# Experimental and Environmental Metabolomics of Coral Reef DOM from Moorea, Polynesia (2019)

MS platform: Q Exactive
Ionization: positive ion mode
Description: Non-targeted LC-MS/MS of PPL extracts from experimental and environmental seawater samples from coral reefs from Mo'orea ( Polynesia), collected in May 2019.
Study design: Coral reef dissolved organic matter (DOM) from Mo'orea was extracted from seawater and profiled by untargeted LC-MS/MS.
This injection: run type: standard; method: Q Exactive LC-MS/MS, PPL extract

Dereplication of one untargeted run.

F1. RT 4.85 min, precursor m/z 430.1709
(216.1231, 100) C10H18NO4+
(159.0652, 30) C7H11O4+
(123.1168, 25) C9H15+
(115.0389, 12) C5H7O3+
(81.0700, 9) C6H9+
(102.0913, 9)
(84.0808, 7)
(99.0440, 7) C5H7O2+
(324.1957, 5)
(242.1387, 4) C12H20NO4+
(176.0917, 4)
(395.1333, 2)
-> Ion formula C19H28NO10+; adduct and structure open. Confidence 0.99.

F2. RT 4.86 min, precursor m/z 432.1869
(397.1503, 100) C19H25O9+ loss of H2O + NH3
(217.1261, 99)
(379.1394, 92) C19H23O8+ loss of 2 H2O + NH3
(216.1233, 87) C10H18NO4+
(319.1183, 77) C17H19O6+
(218.1285, 75)
(337.1291, 72) C17H21O7+ loss of C2H9NO3
(351.1447, 72) C18H23O7+ loss of CH7NO3
(365.1242, 70) C18H21O8+ loss of CH9NO2
(273.1126, 62) C16H17O4+
(347.1132, 61) C18H19O7+ loss of CH11NO3
(291.1234, 54) C16H19O5+
(301.1077, 52) C17H17O5+
(333.1341, 52) C18H21O6+ loss of CH9NO4
(159.0655, 46) C7H11O4+
(277.1077, 45)
(259.0973, 45)
(231.1017, 44) C14H15O3+
(383.1355, 42)
(305.1028, 42) C16H17O6+
(123.1169, 42) C9H15+
(361.1285, 41) C19H21O7+ loss of H9NO3
(287.0921, 39) C16H15O5+
(323.1133, 37) C16H19O7+
(287.1281, 37) C17H19O4+
(351.1073, 37) C17H19O8+ loss of C2H11NO2
(217.0865, 35) C13H13O3+
(305.1391, 35) C17H21O5+
(109.0648, 35) C7H9O+
(115.0390, 33) C5H7O3+
(215.1070, 33) C14H15O2+
(95.0492, 33) C6H7O+
(153.0547, 32) C8H9O3+
(369.1551, 31) C18H25O8+ loss of CH5NO2
(245.1175, 31)
(99.0441, 31) C5H7O2+
-> Ion formula C19H30NO10+; adduct and structure open. Another ion of the same compound would help confirm this. Confidence 0.90.

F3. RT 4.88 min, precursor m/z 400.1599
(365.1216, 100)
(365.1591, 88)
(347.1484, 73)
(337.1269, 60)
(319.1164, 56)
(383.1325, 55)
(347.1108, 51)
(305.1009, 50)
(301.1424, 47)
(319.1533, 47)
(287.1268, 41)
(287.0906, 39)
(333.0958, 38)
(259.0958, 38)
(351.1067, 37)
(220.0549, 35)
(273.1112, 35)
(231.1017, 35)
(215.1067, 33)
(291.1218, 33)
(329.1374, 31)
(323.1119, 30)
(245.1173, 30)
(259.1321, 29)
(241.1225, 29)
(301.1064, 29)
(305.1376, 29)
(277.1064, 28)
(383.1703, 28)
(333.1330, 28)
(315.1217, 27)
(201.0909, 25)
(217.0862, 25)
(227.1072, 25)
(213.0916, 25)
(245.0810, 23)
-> Not annotated.

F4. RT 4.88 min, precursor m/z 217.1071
(155.0703, 100) C8H11O3+ loss of C2H6O2
(173.0809, 81) C8H13O4+ loss of C2H4O
(217.1072, 65) C10H17O5+ (precursor)
(111.0441, 56) C6H7O2+
(129.0546, 19) C6H9O3+ loss of C4H8O2
(83.0493, 17) C5H7O+
(101.0597, 14) C5H9O2+
(199.0964, 11) C10H15O4+ loss of H2O
(121.0648, 8) C8H9O+ loss of C2H8O4
(89.0598, 7) C4H9O2+
(122.0729, 7)
(127.0753, 6) C7H11O2+ loss of C3H6O3
(139.0753, 4)
(85.0649, 3)
(125.0597, 3)
(93.0699, 3)
(89.0234, 3)
(83.0856, 3)
(153.0545, 2)
(123.0805, 2)
(111.0803, 2)
(87.0441, 2)
-> Ion formula C10H17O5+; adduct and structure open. May be an in-source fragment. Confidence 0.99.

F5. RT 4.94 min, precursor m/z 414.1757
(379.1390, 100) C19H23O8+ loss of H2O + NH3
(361.1280, 61) C19H21O7+ loss of 2 H2O + NH3
(333.1334, 61) C18H21O6+ loss of CH7NO3
(397.1488, 50) C19H25O9+ loss of NH3
(319.1180, 43) C17H19O6+ loss of C2H9NO3
(351.1443, 42) C18H23O7+ loss of CH5NO2
(273.1124, 42) C16H17O4+
(301.1072, 41) C17H17O5+
(347.1129, 38) C18H19O7+ loss of CH9NO2
(361.1659, 37)
(379.1774, 33)
(315.1228, 31) C18H19O5+ loss of CH9NO4
(287.1279, 30) C17H19O4+
(365.1245, 26)
(315.1596, 25)
(255.1019, 25) C16H15O3+
(227.1075, 25) C15H15O2+
(231.1017, 24) C14H15O3+
(301.1435, 24) C18H21O4+
(337.1293, 23) C17H21O7+ loss of C2H7NO2
(329.1023, 23) C18H17O6+ loss of CH11NO3
(245.1175, 22) C15H17O3+
(215.1069, 22) C14H15O2+
(259.0970, 22)
(213.0918, 21) C14H13O2+
(333.1703, 21)
(229.1222, 20) C15H17O2+
(291.1229, 20) C16H19O5+
(257.1174, 20) C16H17O3+
(343.1544, 20)
(269.1174, 20) C17H17O3+
(189.0909, 19) C12H13O2+
(287.0918, 19) C16H15O5+
(343.1176, 18) C19H19O6+ loss of H9NO3
(259.1332, 18) C16H19O3+
(305.1387, 18) C17H21O5+
-> Likely formula C19H24O9 ([M+NH4]+, ion C19H28NO9+). Confidence 0.96.

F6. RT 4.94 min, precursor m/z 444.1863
(409.1497, 100) C20H25O9+ loss of H2O + NH3
(391.1386, 71) C20H23O8+ loss of 2 H2O + NH3
(349.1286, 59) C18H21O7+ loss of C2H9NO3
(363.1445, 59) C19H23O7+ loss of CH7NO3
(331.1178, 58) C18H19O6+
(377.1227, 46) C19H21O8+ loss of CH9NO2
(345.1338, 41) C19H21O6+ loss of CH9NO4
(285.1125, 39) C17H17O4+
(303.1229, 38) C17H19O5+
(359.1124, 36) C19H19O7+ loss of CH11NO3
(427.1628, 34)
(317.1389, 33) C18H21O5+
(395.1350, 32) C19H23O9+ loss of CH7NO
(257.1175, 32)
(271.0969, 32)
(313.1073, 31) C18H17O5+
(215.1068, 31) C14H15O2+
(391.1775, 29)
(243.1018, 29) C15H15O3+
(381.1556, 28) C19H25O8+ loss of CH5NO2
(317.1023, 27) C17H17O6+
(289.1076, 26)
(299.1282, 25) C18H19O4+
(373.1283, 25) C20H21O7+ loss of H9NO3
(271.1330, 24) C17H19O3+
(331.1550, 23) C19H23O5+
(261.1118, 23) C15H17O4+
(227.1070, 21) C15H15O2+
(201.0909, 20) C13H13O2+
(231.1018, 20) C14H15O3+
(321.1338, 20) C17H21O6+
(241.1225, 20) C16H17O2+
(213.0922, 20)
(275.1280, 20) C16H19O4+
(335.1132, 20) C17H19O7+
(229.1221, 20) C15H17O2+
-> Likely formula C20H26O10 ([M+NH4]+, ion C20H30NO10+). Confidence 0.97.

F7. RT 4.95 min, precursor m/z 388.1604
(353.1232, 100) C17H21O8+ loss of H2O + NH3
(293.1022, 62) C15H17O6+ loss of C2H9NO3
(335.1493, 61)
(307.1178, 61) C16H19O6+ loss of CH7NO3
(325.1283, 57) C16H21O7+ loss of CH5NO2
(353.1602, 55)
(321.0969, 53) C16H17O7+ loss of CH9NO2
(335.1122, 51) C17H19O7+ loss of 2 H2O + NH3
(275.0916, 49) C15H15O5+
(247.0966, 44) C14H15O4+
(339.1078, 43) C16H19O8+ loss of CH7NO
(275.1277, 41) C16H19O4+
(371.1338, 39) C17H23O9+ loss of NH3
(289.1437, 34)
(261.1124, 34) C15H17O4+
(311.1126, 34) C15H19O7+ loss of C2H7NO2
(307.1541, 33)
(219.1018, 33) C13H15O3+
(321.1337, 32)
(289.1073, 31) C16H17O5+ loss of CH9NO4
(303.1227, 30)
(205.0861, 29) C12H13O3+
(279.1229, 29) C15H19O5+
(233.0811, 28)
(265.1072, 27) C14H17O5+
(303.0866, 27) C16H15O6+ loss of CH11NO3
(201.0910, 26) C13H13O2+
(233.1170, 26) C14H17O3+
(229.1221, 26) C15H17O2+
(229.0866, 26) C14H13O3+
(215.1069, 25) C14H15O2+
(231.1017, 25) C14H15O3+
(189.0911, 25) C12H13O2+
(293.1384, 25) C16H21O5+ loss of CH5NO4
(261.0762, 24) C14H13O5+
(243.1018, 23) C15H15O3+
-> Likely formula C17H22O9 ([M+NH4]+, ion C17H26NO9+). Class: Prenol lipids. Confidence 0.99.

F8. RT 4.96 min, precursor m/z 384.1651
(349.1285, 100) C18H21O7+ loss of H2O + NH3
(367.1393, 73) C18H23O8+ loss of NH3
(303.1231, 52) C17H19O5+ loss of CH7NO3
(331.1177, 49) C18H19O6+ loss of 2 H2O + NH3
(349.1655, 49)
(321.1339, 47) C17H21O6+ loss of CH5NO2
(331.1546, 45)
(289.1075, 35) C16H17O5+ loss of C2H9NO3
(243.1019, 31) C15H15O3+
(335.1125, 31) C17H19O7+ loss of CH7NO
(303.1595, 29)
(271.0971, 27) C16H15O4+
(261.1125, 27) C15H17O4+
(275.1283, 26) C16H19O4+
(384.1664, 26) C18H26NO8+ (precursor)
(257.1175, 25) C16H17O3+
(317.1027, 25) C17H17O6+ loss of CH9NO2
(352.1396, 24) C17H22NO7+ loss of CH4O
(285.1126, 24) C17H17O4+ loss of CH9NO4
(215.1070, 22) C14H15O2+
(285.1488, 22)
(229.1223, 22) C15H17O2+
(367.1768, 22)
(366.1573, 20)
(307.1188, 19)
(306.1349, 18)
(201.0912, 18) C13H13O2+
(243.1383, 18) C16H19O2+
(245.1173, 18) C15H17O3+
(289.1438, 18) C17H21O4+ loss of CH5NO4
(334.1298, 17)
(217.1228, 17) C14H17O2+
(203.1068, 16) C13H15O2+
(313.1440, 16)
(229.0868, 16)
(271.1331, 16) C17H19O3+
-> Ion formula C18H26NO8+; adduct and structure open. Confidence 1.00.

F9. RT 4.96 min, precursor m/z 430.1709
(395.1349, 100) C19H23O9+ loss of H2O + NH3
(349.1294, 71) C18H21O7+ loss of CH7NO3
(377.1237, 65) C19H21O8+ loss of 2 H2O + NH3
(377.1615, 65)
(335.1136, 58) C17H19O7+ loss of C2H9NO3
(363.1084, 57) C18H19O8+ loss of CH9NO2
(317.1032, 55) C17H17O6+
(395.1736, 52)
(289.1083, 49)
(367.1403, 46)
(317.1398, 46)
(381.1193, 43) C18H21O9+ loss of CH7NO
(413.1390, 43)
(345.1347, 41)
(303.1239, 41)
(331.1188, 40) C18H19O6+ loss of CH9NO4
(271.0977, 38)
(243.1018, 37)
(299.1291, 36)
(331.1555, 36)
(216.1235, 36) C10H18NO4+
(359.1506, 35)
(321.1346, 34)
(257.1185, 34)
(215.1071, 33) C14H15O2+
(363.1458, 33)
(349.1664, 33)
(89.0598, 32) C4H9O2+
(345.0975, 31) C18H17O7+ loss of CH11NO3
(275.0927, 31)
(275.1288, 31) C16H19O4+
(229.1221, 30) C15H17O2+
(271.1338, 30) C17H19O3+
(229.0867, 29) C14H13O3+
(307.1189, 29)
(257.0820, 29)
-> Ion formula C19H28NO10+; adduct and structure open. Confidence 1.00.

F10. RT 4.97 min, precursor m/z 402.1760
(367.1390, 100) C18H23O8+ loss of H2O + NH3
(349.1281, 72) C18H21O7+ loss of 2 H2O + NH3
(321.1335, 66) C17H21O6+ loss of CH7NO3
(307.1179, 58) C16H19O6+ loss of C2H9NO3
(289.1073, 54) C16H17O5+
(335.1128, 53) C17H19O7+ loss of CH9NO2
(261.1124, 44) C15H17O4+
(339.1443, 44) C17H23O7+ loss of CH5NO2
(303.1230, 43) C17H19O5+ loss of CH9NO4
(385.1493, 40) C18H25O9+ loss of NH3
(247.0966, 38)
(317.1023, 37) C17H17O6+ loss of CH11NO3
(353.1237, 37) C17H21O8+ loss of CH7NO
(243.1022, 36) C15H15O3+
(349.1655, 34)
(275.1278, 33) C16H19O4+
(219.1018, 30) C13H15O3+
(279.1229, 29) C15H19O5+
(275.0919, 29) C15H15O5+
(229.0867, 28)
(201.0913, 28) C13H13O2+
(215.1067, 28) C14H15O2+
(271.0969, 27) C16H15O4+
(325.1284, 27) C16H21O7+ loss of C2H7NO2
(367.1763, 24)
(331.1176, 24) C18H19O6+ loss of H9NO3
(293.1021, 23) C15H17O6+
(205.0861, 23) C12H13O3+
(331.1545, 23)
(245.1176, 22) C15H17O3+
(233.1173, 22) C14H17O3+
(321.0968, 22) C16H17O7+ loss of C2H11NO2
(229.1224, 22) C15H17O2+
(257.0811, 21) C15H13O4+
(173.0963, 21) C12H13O+
(233.0811, 21)
-> Likely formula C18H24O9 ([M+NH4]+, ion C18H28NO9+). Confidence 0.97.

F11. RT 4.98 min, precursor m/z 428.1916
(393.1557, 100) C20H25O8+ loss of H2O + NH3
(375.1445, 70) C20H23O7+ loss of 2 H2O + NH3
(347.1496, 55) C19H23O6+ loss of CH7NO3
(393.1161, 51)
(315.1229, 45) C18H19O5+
(411.1657, 42) C20H27O9+ loss of NH3
(333.1337, 41) C18H21O6+ loss of C2H9NO3
(287.1281, 41) C17H19O4+
(329.1385, 40) C19H21O5+ loss of CH9NO4
(361.1289, 35) C19H21O7+ loss of CH9NO2
(269.1175, 33) C17H17O3+
(347.1125, 33) C18H19O7+ loss of C2H11NO2
(365.1608, 31) C19H25O7+ loss of CH5NO2
(301.1437, 31) C18H21O4+
(379.1402, 31)
(343.1178, 30) C19H19O6+ loss of CH11NO3
(301.1073, 29) C17H17O5+
(273.1124, 29)
(297.1124, 28) C18H17O4+
(333.0969, 27) C17H17O7+ loss of C3H13NO2
(365.1231, 26) C18H21O8+ loss of C2H9NO
(227.1073, 26) C15H15O2+
(319.1178, 26) C17H19O6+
(255.1018, 24)
(357.1335, 23) C20H21O6+ loss of H9NO3
(428.1942, 23) C20H30NO9+ (precursor)
(287.0919, 23)
(241.1229, 23)
(411.1259, 22)
(351.1451, 22) C18H23O7+ loss of C2H7NO2
(361.0914, 21)
(245.1178, 21) C15H17O3+
(375.1057, 21)
(213.0918, 20) C14H13O2+
(243.1017, 20)
(215.1069, 20) C14H15O2+
-> Likely formula C20H26O9 ([M+NH4]+, ion C20H30NO9+). Confidence 0.99.

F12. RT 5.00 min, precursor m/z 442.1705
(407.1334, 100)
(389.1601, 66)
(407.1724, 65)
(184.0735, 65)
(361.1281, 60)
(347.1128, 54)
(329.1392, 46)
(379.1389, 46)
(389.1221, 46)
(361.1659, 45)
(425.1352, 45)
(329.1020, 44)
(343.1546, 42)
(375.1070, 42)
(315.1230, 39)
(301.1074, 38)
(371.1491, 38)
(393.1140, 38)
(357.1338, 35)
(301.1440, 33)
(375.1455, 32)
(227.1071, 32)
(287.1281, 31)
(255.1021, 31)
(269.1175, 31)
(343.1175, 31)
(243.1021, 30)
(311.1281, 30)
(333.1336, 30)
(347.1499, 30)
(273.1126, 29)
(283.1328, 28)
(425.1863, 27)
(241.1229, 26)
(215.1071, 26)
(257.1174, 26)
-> Unassigned.

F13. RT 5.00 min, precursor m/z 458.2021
(423.1658, 100) C21H27O9+ loss of H2O + NH3
(405.1547, 89) C21H25O8+ loss of 2 H2O + NH3
(345.1339, 77) C19H21O6+
(96.0809, 64)
(377.1606, 58) C20H25O7+ loss of CH7NO3
(359.1497, 57) C20H23O6+ loss of CH9NO4
(423.1245, 57)
(373.1284, 55) C20H21O7+ loss of CH11NO3
(327.1229, 53) C19H19O5+
(377.1225, 53) C19H21O8+ loss of C2H11NO2
(363.1447, 53) C19H23O7+ loss of C2H9NO3
(299.1281, 52) C18H19O4+
(391.1397, 50) C20H23O8+ loss of CH9NO2
(285.1124, 46)
(331.1177, 45) C18H19O6+
(387.1421, 45)
(317.1388, 42) C18H21O5+
(257.1179, 42)
(317.1024, 41)
(395.1266, 40)
(363.1068, 40) C18H19O8+ loss of C3H13NO2
(349.1284, 39) C18H21O7+
(345.0966, 39) C18H17O7+
(303.1230, 39)
(313.1073, 38) C18H17O5+
(271.1331, 36)
(243.1024, 35) C15H15O3+
(359.1120, 35) C19H19O7+ loss of C2H13NO3
(271.0970, 33)
(213.0919, 33) C14H13O2+
(409.1590, 33)
(289.1075, 33)
(331.1547, 32) C19H23O5+
(215.1073, 32) C14H15O2+
(273.1126, 32)
(395.1796, 31)
-> Ion formula C21H32NO10+; adduct and structure open. Confidence 0.99.

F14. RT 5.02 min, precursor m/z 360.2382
(360.2386, 100) C18H34NO6+ (precursor)
(102.0550, 60) C4H8NO2+
(120.0656, 23) C4H10NO3+
(342.2278, 15) C18H32NO5+ loss of H2O
(147.1168, 5) C11H15+
(93.0699, 4) C7H9+
(107.0855, 4) C8H11+
(105.0699, 4) C8H9+
(119.0856, 4) C9H11+
(145.1012, 4) C11H13+
(133.1012, 3) C10H13+
(159.1170, 3) C12H15+
(171.1167, 3) C13H15+
(95.0856, 3) C7H11+
(81.0700, 3) C6H9+
(199.1481, 3) C15H19+
(131.0856, 3) C10H11+
(245.1537, 2) C16H21O2+
(324.2173, 2)
(135.0805, 2)
(121.1012, 2)
(217.1589, 2)
(189.1274, 2)
(143.0856, 2)
(157.1013, 2)
(161.1325, 2)
(201.1274, 2)
(173.1325, 2)
(227.1431, 2)
(109.0649, 2)
(263.1642, 2)
(325.1279, 2)
(149.0962, 2)
(183.1169, 2)
(161.0961, 2)
(147.0804, 2)
-> Likely formula C18H33NO6 ([M+H]+, ion C18H34NO6+). Confidence 0.95.

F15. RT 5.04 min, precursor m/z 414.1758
(379.1396, 100) C19H23O8+ loss of H2O + NH3
(333.1341, 62) C18H21O6+ loss of CH7NO3
(361.1285, 58) C19H21O7+ loss of 2 H2O + NH3
(397.1505, 49) C19H25O9+ loss of NH3
(351.1450, 48) C18H23O7+ loss of CH5NO2
(319.1183, 47) C17H19O6+ loss of C2H9NO3
(301.1076, 47) C17H17O5+
(361.1664, 45)
(347.1134, 41) C18H19O7+ loss of CH9NO2
(273.1129, 39) C16H17O4+
(287.1283, 37) C17H19O4+
(379.1776, 36)
(365.1246, 34)
(315.1234, 32) C18H19O5+ loss of CH9NO4
(301.1440, 27) C18H21O4+
(255.1021, 27) C16H15O3+
(337.1295, 26)
(329.1028, 25) C18H17O6+ loss of CH11NO3
(227.1072, 25) C15H15O2+
(305.1393, 25) C17H21O5+
(231.1017, 25) C14H15O3+
(259.0971, 24)
(215.1068, 24) C14H15O2+
(315.1599, 23)
(229.1223, 22) C15H17O2+
(213.0916, 22) C14H13O2+
(245.1176, 21) C15H17O3+
(333.1707, 21)
(343.1552, 21)
(283.0972, 21) C17H15O4+
(291.1233, 21) C16H19O5+
(287.0921, 21) C16H15O5+
(305.1030, 21) C16H17O6+
(283.1334, 20) C18H19O3+
(241.0864, 19)
(257.1172, 19) C16H17O3+
-> Likely formula C19H24O9 ([M+NH4]+, ion C19H28NO9+). Confidence 0.96.

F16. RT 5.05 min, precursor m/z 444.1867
(409.1493, 100) C20H25O9+ loss of H2O + NH3
(391.1386, 68) C20H23O8+ loss of 2 H2O + NH3
(331.1180, 58) C18H19O6+
(363.1446, 58) C19H23O7+ loss of CH7NO3
(377.1235, 53) C19H21O8+ loss of CH9NO2
(349.1286, 49) C18H21O7+ loss of C2H9NO3
(345.1335, 41) C19H21O6+ loss of CH9NO4
(303.1230, 41) C17H19O5+
(285.1125, 39) C17H17O4+
(381.1553, 37) C19H25O8+ loss of CH5NO2
(395.1346, 36) C19H23O9+ loss of CH7NO
(359.1123, 36) C19H19O7+ loss of CH11NO3
(271.0967, 35)
(391.1773, 34)
(427.1626, 33)
(313.1073, 33) C18H17O5+
(317.1385, 32) C18H21O5+
(243.1018, 31) C15H15O3+
(373.1276, 31) C20H21O7+ loss of H9NO3
(289.1075, 29)
(257.1173, 29)
(299.1281, 28) C18H19O4+
(215.1070, 28) C14H15O2+
(317.1023, 28) C17H17O6+
(335.1125, 23) C17H19O7+
(349.0914, 23) C17H17O8+ loss of C3H13NO2
(241.1226, 23) C16H17O2+
(359.1504, 22)
(299.0918, 22) C17H15O5+
(313.1437, 22) C19H21O4+
(331.1548, 22) C19H23O5+
(345.1706, 22)
(227.1076, 22) C15H15O2+
(203.1068, 21) C13H15O2+
(275.1280, 21) C16H19O4+
(287.1280, 21) C17H19O4+
-> Likely formula C20H26O10 ([M+NH4]+, ion C20H30NO10+). Confidence 0.96.

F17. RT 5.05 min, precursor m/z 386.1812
(351.1443, 100) C18H23O7+ loss of H2O + NH3
(333.1333, 58) C18H21O6+ loss of 2 H2O + NH3
(305.1387, 52) C17H21O5+ loss of CH7NO3
(369.1550, 48) C18H25O8+ loss of NH3
(291.1229, 42) C16H19O5+ loss of C2H9NO3
(273.1124, 39) C16H17O4+
(319.1181, 35) C17H19O6+ loss of CH9NO2
(323.1494, 34) C17H23O6+ loss of CH5NO2
(337.1290, 33) C17H21O7+ loss of CH7NO
(287.1281, 33) C17H19O4+ loss of CH9NO4
(245.1175, 33) C15H17O3+
(351.1070, 33)
(323.1127, 26) C16H19O7+ loss of C2H9NO
(231.1019, 26)
(259.1333, 25) C16H19O3+
(333.1704, 23)
(227.1072, 21) C15H15O2+
(305.1025, 21) C16H17O6+ loss of C2H11NO2
(254.1756, 21) C14H24NO3+
(301.1075, 20) C17H17O5+ loss of CH11NO3
(259.0970, 20) C15H15O4+
(277.1074, 20) C15H17O5+
(263.1280, 19) C15H19O4+
(255.1018, 19) C16H15O3+
(315.1228, 19) C18H19O5+ loss of H9NO3
(203.1071, 19) C13H15O2+
(369.1170, 19)
(213.0919, 18)
(185.0961, 17) C13H13O+
(291.0867, 17) C15H15O6+ loss of C3H13NO2
(309.1337, 17) C16H21O6+ loss of C2H7NO2
(217.1219, 17) C14H17O2+
(217.0863, 16)
(189.0910, 16) C12H13O2+
(241.1234, 15) C16H17O2+
(231.1375, 15) C15H19O2+
-> Ion formula C18H28NO8+; adduct and structure open. Confidence 1.00.

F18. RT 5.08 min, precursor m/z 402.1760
(367.1388, 100) C18H23O8+ loss of H2O + NH3
(349.1281, 71) C18H21O7+ loss of 2 H2O + NH3
(289.1073, 67) C16H17O5+
(321.1335, 63) C17H21O6+ loss of CH7NO3
(307.1178, 60) C16H19O6+ loss of C2H9NO3
(335.1128, 58) C17H19O7+ loss of CH9NO2
(339.1441, 50) C17H23O7+ loss of CH5NO2
(261.1124, 46) C15H17O4+
(353.1238, 43) C17H21O8+ loss of CH7NO
(317.1023, 42) C17H17O6+ loss of CH11NO3
(385.1490, 40) C18H25O9+ loss of NH3
(303.1228, 39) C17H19O5+ loss of CH9NO4
(247.0967, 38)
(349.1654, 38)
(275.1277, 36) C16H19O4+
(229.0865, 35)
(243.1017, 34) C15H15O3+
(325.1283, 33) C16H21O7+ loss of C2H7NO2
(219.1016, 32) C13H15O3+
(275.0919, 32) C15H15O5+
(215.1068, 31) C14H15O2+
(271.0968, 31) C16H15O4+
(233.1169, 28) C14H17O3+
(367.1765, 28)
(289.1432, 27) C17H21O4+
(203.1067, 27) C13H15O2+
(279.1228, 26) C15H19O5+
(293.1386, 26) C16H21O5+
(201.0910, 25) C13H13O2+
(331.1176, 25) C18H19O6+ loss of H9NO3
(293.1020, 25) C15H17O6+
(257.0810, 25) C15H13O4+
(245.1174, 25) C15H17O3+
(189.0911, 24) C12H13O2+
(205.0857, 23) C12H13O3+
(233.0811, 23)
-> Likely formula C18H24O9 ([M+NH4]+, ion C18H28NO9+). Confidence 0.97.
